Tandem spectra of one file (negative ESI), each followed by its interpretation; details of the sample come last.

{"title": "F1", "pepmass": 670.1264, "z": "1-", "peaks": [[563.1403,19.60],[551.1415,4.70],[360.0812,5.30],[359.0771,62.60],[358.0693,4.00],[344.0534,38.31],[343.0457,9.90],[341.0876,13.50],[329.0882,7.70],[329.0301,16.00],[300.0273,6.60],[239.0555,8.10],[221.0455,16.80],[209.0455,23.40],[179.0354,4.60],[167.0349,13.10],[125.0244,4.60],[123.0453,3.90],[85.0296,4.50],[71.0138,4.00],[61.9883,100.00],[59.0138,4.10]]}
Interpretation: Precursor ion composition C27H28NO19-; no structure assigned. CE 27.5.
Peaks: 563.1403 C26H27O14-; 551.1415 C25H27O14-; 359.0771 C18H15O8-; 344.0534 C17H12O8-•; 343.0457 C17H11O8-; 341.0876 C15H17O9-; 329.0882 C14H17O9-; 329.0301 C16H9O8-; 221.0455 C11H9O5-; 209.0455 C10H9O5-; 179.0354 C9H7O4-; 167.0349 C8H7O4-; 125.0244 C6H5O3-; 85.0296 C4H5O2-; 71.0138 C3H3O2-; 59.0138 C2H3O2-

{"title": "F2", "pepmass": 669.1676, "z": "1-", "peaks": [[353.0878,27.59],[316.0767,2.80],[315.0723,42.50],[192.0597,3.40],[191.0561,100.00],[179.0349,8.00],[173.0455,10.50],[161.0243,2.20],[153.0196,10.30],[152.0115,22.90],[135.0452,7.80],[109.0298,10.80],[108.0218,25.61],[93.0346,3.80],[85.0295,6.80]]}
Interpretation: Best ion formula, uncertain: C29H33O18-. CE 27.5.
Peaks: 353.0878 C16H17O9-; 315.0723 C13H15O9-; 191.0561 C7H11O6-; 179.0349 C9H7O4-; 173.0455 C7H9O5-; 153.0196 C7H5O4-; 152.0115 C7H4O4-•; 135.0452 C8H7O2-; 109.0298 C6H5O2-; 108.0218 C6H4O2-•; 85.0295 C4H5O2-

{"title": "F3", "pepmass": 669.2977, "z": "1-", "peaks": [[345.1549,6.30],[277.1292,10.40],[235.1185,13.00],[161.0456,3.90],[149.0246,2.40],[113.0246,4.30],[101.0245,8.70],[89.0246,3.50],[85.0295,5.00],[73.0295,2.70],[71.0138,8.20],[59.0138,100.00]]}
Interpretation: Precursor ion composition C29H49O17-; no structure assigned. CE 27.5.
Peaks: 277.1292 C12H21O7-; 235.1185 C10H19O6-; 113.0246 C5H5O3-; 101.0245 C4H5O3-; 85.0295 C4H5O2-; 71.0138 C3H3O2-; 59.0138 C2H3O2-

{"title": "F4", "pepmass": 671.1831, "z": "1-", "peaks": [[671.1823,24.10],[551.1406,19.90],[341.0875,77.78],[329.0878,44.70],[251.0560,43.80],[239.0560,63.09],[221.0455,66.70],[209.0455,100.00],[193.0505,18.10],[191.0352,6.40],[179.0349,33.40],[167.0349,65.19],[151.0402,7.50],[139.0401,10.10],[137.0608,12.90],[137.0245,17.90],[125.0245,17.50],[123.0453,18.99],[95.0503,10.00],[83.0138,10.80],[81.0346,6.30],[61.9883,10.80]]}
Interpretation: The ion is C29H35O18-. CE 27.5.
Peaks: 671.1823 C29H35O18- (precursor); 551.1406 C25H27O14-; 341.0875 C15H17O9-; 329.0878 C14H17O9-; 251.0560 C12H11O6-; 239.0560 C11H11O6-; 221.0455 C11H9O5-; 209.0455 C10H9O5-; 193.0505 C10H9O4-; 191.0352 C10H7O4-; 179.0349 C9H7O4-; 167.0349 C8H7O4-; 151.0402 C8H7O3-; 139.0401 C7H7O3-; 137.0608 C8H9O2-; 137.0245 C7H5O3-; 125.0245 C6H5O3-; 123.0453 C7H7O2-; 95.0503 C6H7O-; 83.0138 C4H3O2-; 81.0346 C5H5O-

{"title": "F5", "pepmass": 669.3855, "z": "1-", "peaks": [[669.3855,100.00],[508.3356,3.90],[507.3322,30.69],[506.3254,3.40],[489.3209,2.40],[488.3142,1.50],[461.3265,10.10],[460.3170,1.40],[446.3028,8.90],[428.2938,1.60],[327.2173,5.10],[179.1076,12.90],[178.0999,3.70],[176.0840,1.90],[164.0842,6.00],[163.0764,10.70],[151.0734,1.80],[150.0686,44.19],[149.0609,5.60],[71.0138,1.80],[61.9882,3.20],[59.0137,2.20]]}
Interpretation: C35H57O12-; most likely C35H58O12 as [M-H]-. No structure assigned. CE 27.5.
Peaks: 669.3855 C35H57O12- (precursor); 507.3322 C29H47O7-; 179.1076 C11H15O2-; 164.0842 C10H12O2-•; 163.0764 C10H11O2-; 150.0686 C9H10O2-•; 149.0609 C9H9O2-; 71.0138 C3H3O2-; 59.0137 C2H3O2-

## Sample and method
Source given for the study: Zanthoxylum armatum
Mass spectrometer: Q Exactive
Data set: Reference metabolome of Zanthoxylum armatum, several tissues, redundant spectra removed
